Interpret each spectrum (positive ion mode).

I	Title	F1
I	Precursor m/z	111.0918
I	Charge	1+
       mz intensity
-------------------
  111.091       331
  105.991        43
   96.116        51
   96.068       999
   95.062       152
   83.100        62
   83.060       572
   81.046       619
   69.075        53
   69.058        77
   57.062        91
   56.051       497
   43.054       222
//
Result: Composition C6H11N2+; not identified further. Class: Azoles. Eluted at 8.8 min.
Assigned peaks: 43.054: C3H7+ (C3H4N2 lost); 83.060: C4H7N2+ (C2H4 lost); 111.091: C6H11N2+ (precursor)

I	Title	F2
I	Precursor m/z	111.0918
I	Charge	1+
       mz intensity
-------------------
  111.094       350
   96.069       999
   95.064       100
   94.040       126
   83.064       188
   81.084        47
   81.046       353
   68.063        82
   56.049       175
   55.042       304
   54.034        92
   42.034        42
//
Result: Composition C6H11N2+; not identified further. Class: Azoles. Eluted at 9.0 min.
Assigned peaks: 42.034: C2H4N+ (C4H7N lost); 54.034: C3H4N+ (C3H7N lost); 56.049: C3H6N+ (C3H5N lost)

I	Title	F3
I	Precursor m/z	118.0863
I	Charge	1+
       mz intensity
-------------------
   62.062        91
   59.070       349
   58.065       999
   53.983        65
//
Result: Composition C5H12NO2+; not identified further. Eluted at 9.1 min.
Assigned peaks: 58.065: C3H8N+ (C2H4O2 lost)

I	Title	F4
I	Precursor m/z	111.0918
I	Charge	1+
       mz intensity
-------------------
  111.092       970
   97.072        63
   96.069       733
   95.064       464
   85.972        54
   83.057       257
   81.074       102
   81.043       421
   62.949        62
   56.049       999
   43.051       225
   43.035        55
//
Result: Composition C6H11N2+; not identified further. Class: Azoles. Eluted at 9.2 min.
Assigned peaks: 56.049: C3H6N+ (C3H5N lost); 111.092: C6H11N2+ (precursor)

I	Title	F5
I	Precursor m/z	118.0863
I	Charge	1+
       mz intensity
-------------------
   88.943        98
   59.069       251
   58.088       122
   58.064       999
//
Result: Composition C5H12NO2+; not identified further. Eluted at 9.4 min.
Assigned peaks: 58.064: C3H8N+ (C2H4O2 lost)

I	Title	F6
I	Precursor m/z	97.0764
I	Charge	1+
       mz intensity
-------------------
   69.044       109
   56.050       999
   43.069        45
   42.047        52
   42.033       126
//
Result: Composition C5H9N2+; not identified further. Eluted at 9.5 min.
Assigned peaks: 42.033: C2H4N+ (C3H5N lost); 56.050: C3H6N+ (C2H3N lost); 69.044: C3H5N2+ (C2H4 lost)

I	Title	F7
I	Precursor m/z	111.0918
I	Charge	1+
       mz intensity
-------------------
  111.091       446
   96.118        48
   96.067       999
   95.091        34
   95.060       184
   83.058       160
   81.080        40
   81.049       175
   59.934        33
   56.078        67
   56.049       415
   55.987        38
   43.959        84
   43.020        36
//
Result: Composition C6H11N2+; not identified further. Class: Azoles. Eluted at 9.5 min.
Assigned peaks: 56.049: C3H6N+ (C3H5N lost); 95.060: C5H7N2+ (CH4 lost); 111.091: C6H11N2+ (precursor)

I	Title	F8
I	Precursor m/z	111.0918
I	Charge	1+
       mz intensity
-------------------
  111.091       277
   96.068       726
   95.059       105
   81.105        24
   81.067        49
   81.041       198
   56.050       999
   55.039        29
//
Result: Composition C6H11N2+; not identified further. Class: Azoles. Eluted at 9.7 min.
Assigned peaks: 56.050: C3H6N+ (C3H5N lost); 111.091: C6H11N2+ (precursor)

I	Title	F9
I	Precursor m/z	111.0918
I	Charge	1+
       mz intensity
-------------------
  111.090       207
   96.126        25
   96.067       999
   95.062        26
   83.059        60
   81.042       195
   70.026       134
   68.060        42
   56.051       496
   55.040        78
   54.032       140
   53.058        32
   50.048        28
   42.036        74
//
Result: Composition C6H11N2+; not identified further. Class: Azoles. Eluted at 9.9 min.

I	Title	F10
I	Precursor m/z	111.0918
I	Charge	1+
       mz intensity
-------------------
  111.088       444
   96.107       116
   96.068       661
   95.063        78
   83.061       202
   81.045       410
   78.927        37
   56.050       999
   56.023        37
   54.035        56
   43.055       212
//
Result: Composition C6H11N2+; not identified further. Class: Azoles. Eluted at 10.0 min.
Assigned peaks: 43.055: C3H7+ (C3H4N2 lost); 56.050: C3H6N+ (C3H5N lost); 81.045: C4H5N2+ (C2H6 lost); 83.061: C4H7N2+ (C2H4 lost)

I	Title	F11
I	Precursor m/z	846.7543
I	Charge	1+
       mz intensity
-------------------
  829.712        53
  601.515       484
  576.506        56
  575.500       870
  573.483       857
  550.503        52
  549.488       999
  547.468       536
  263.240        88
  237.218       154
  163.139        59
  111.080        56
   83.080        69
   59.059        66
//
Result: [M+NH4]+ of TG 50:3, C53H96O6 (rule-based lipid annotation). Only the total of carbons and double bonds is known. Eluted at 10.2 min.
Assigned peaks: 111.080: C7H11O+; 549.488: C35H65O4+

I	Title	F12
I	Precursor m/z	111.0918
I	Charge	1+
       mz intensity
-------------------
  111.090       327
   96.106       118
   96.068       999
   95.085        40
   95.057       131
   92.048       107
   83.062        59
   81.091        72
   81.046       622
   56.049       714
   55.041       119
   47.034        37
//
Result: Composition C6H11N2+; not identified further. Class: Azoles. Eluted at 10.3 min.
Assigned peaks: 56.049: C3H6N+ (C3H5N lost)

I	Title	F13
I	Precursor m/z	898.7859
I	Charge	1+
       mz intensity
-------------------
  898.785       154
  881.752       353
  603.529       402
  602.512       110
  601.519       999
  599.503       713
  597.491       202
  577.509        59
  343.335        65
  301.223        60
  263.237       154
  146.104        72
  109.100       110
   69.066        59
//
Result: [M+NH4]+ of TG 54:5, C57H100O6 (rule-based lipid annotation). Only the total of carbons and double bonds is known. Eluted at 10.4 min.
Assigned peaks: 263.237: C18H31O+; 343.335: C25H43+; 599.503: C39H67O4+; 601.519: C39H69O4+; 602.512: C38H68NO4+; 898.785: C57H104NO6+ (precursor)

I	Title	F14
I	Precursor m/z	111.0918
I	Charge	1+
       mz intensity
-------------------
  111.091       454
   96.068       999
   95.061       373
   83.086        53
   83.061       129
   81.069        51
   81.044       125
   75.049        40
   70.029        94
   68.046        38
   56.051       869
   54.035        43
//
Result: Composition C6H11N2+; not identified further. Class: Azoles. Eluted at 10.4 min.
Assigned peaks: 81.044: C4H5N2+ (C2H6 lost); 83.061: C4H7N2+ (C2H4 lost); 95.061: C5H7N2+ (CH4 lost); 111.091: C6H11N2+ (precursor)

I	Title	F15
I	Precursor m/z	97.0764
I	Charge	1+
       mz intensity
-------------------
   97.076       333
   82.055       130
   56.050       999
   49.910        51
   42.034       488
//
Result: Composition C5H9N2+; not identified further. Eluted at 10.5 min.
Assigned peaks: 42.034: C2H4N+ (C3H5N lost); 56.050: C3H6N+ (C2H3N lost); 97.076: C5H9N2+ (precursor)

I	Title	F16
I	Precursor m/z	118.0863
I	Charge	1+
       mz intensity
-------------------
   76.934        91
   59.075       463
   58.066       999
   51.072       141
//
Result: Composition C5H12NO2+; not identified further. Eluted at 10.5 min.
Assigned peaks: 58.066: C3H8N+ (C2H4O2 lost)

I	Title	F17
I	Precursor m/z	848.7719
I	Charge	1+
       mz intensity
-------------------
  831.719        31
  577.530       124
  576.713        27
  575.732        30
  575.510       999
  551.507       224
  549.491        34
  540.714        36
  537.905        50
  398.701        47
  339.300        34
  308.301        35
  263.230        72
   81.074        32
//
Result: Composition C53H102NO6+; not identified further. Class: Glycerolipids. Eluted at 10.7 min.

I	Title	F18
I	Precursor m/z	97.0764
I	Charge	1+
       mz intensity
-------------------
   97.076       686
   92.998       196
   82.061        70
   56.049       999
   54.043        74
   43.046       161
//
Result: Composition C5H9N2+; not identified further. Eluted at 10.8 min.
Assigned peaks: 56.049: C3H6N+ (C2H3N lost); 97.076: C5H9N2+ (precursor)

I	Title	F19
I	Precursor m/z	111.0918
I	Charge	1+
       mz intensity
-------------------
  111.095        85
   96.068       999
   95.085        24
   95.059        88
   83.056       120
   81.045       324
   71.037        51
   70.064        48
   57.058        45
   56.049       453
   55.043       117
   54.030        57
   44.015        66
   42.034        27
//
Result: Composition C6H11N2+; not identified further. Class: Azoles. Eluted at 10.9 min.
Assigned peaks: 56.049: C3H6N+ (C3H5N lost); 81.045: C4H5N2+ (C2H6 lost)

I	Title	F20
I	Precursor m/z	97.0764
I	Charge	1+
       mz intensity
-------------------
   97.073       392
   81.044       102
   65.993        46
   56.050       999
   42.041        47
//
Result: Composition C5H9N2+; not identified further. Eluted at 11.2 min.
Assigned peaks: 56.050: C3H6N+ (C2H3N lost); 81.044: C4H5N2+ (CH4 lost)

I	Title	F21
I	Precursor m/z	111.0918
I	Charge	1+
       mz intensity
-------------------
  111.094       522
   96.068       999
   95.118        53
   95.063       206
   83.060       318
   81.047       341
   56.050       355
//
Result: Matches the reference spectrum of 2-Ethyl-4-methyl-1H-imidazole. Formula C6H10N2, ion [M+H]+, structure CCc1nc(C)c[nH]1. (Organoheterocyclic compounds > Azoles). Eluted at 11.3 min.
Assigned peaks: 56.050: C3H6N+ (C3H5N lost); 83.060: C4H7N2+ (C2H4 lost)

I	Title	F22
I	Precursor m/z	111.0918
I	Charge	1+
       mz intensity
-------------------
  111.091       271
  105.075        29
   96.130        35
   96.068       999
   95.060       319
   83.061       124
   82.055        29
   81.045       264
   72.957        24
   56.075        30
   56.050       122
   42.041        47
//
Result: Composition C6H11N2+; not identified further. Class: Azoles. Eluted at 11.4 min.
Assigned peaks: 81.045: C4H5N2+ (C2H6 lost); 83.061: C4H7N2+ (C2H4 lost); 95.060: C5H7N2+ (CH4 lost); 111.091: C6H11N2+ (precursor)

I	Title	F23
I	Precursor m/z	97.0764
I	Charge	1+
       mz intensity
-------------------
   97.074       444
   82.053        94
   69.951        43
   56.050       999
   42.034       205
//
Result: Composition C5H9N2+; not identified further. Eluted at 11.6 min.
Assigned peaks: 42.034: C2H4N+ (C3H5N lost); 56.050: C3H6N+ (C2H3N lost)

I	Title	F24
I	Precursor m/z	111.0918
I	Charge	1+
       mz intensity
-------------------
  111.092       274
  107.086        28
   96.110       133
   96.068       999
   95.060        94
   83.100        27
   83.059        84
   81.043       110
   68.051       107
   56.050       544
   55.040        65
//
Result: Composition C6H11N2+; not identified further. Class: Azoles. Eluted at 11.9 min.
Assigned peaks: 56.050: C3H6N+ (C3H5N lost); 95.060: C5H7N2+ (CH4 lost); 111.092: C6H11N2+ (precursor)

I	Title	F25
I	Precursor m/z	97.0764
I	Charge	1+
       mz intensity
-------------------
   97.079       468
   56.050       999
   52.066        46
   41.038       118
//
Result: Composition C5H9N2+; not identified further. Eluted at 11.9 min.
Assigned peaks: 41.038: C3H5+ (C2H4N2 lost); 56.050: C3H6N+ (C2H3N lost)

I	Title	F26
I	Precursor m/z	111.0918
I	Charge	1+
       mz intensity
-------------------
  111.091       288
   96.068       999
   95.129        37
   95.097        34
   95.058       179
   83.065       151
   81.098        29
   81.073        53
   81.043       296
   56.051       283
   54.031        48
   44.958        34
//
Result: Composition C6H11N2+; not identified further. Class: Azoles. Eluted at 12.0 min.

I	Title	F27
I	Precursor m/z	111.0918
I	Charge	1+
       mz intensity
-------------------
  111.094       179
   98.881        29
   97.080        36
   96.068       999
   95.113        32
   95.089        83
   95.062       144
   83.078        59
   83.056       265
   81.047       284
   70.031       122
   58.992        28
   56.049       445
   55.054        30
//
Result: Composition C6H11N2+; not identified further. Class: Azoles. Eluted at 12.3 min.
Assigned peaks: 56.049: C3H6N+ (C3H5N lost)

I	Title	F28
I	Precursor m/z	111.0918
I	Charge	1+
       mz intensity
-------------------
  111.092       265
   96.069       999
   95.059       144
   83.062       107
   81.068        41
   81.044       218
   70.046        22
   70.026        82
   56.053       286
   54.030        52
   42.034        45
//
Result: Composition C6H11N2+; not identified further. Class: Azoles. Eluted at 12.4 min.
Assigned peaks: 42.034: C2H4N+ (C4H7N lost); 81.044: C4H5N2+ (C2H6 lost); 111.092: C6H11N2+ (precursor)

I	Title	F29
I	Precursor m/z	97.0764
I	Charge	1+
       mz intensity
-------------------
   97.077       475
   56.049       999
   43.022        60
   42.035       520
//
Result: Composition C5H9N2+; not identified further. Eluted at 12.6 min.
Assigned peaks: 42.035: C2H4N+ (C3H5N lost); 56.049: C3H6N+ (C2H3N lost); 97.077: C5H9N2+ (precursor)

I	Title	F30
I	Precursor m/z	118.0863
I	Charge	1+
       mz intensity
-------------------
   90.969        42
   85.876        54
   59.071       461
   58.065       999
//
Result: Composition C5H12NO2+; not identified further. Class: Carboxylic acids and derivatives. Eluted at 12.7 min.
Assigned peaks: 58.065: C3H8N+ (C2H4O2 lost)

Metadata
Species: Mus musculus
Method: Q-TOF positive mode, MS/MS, CSH column
Title: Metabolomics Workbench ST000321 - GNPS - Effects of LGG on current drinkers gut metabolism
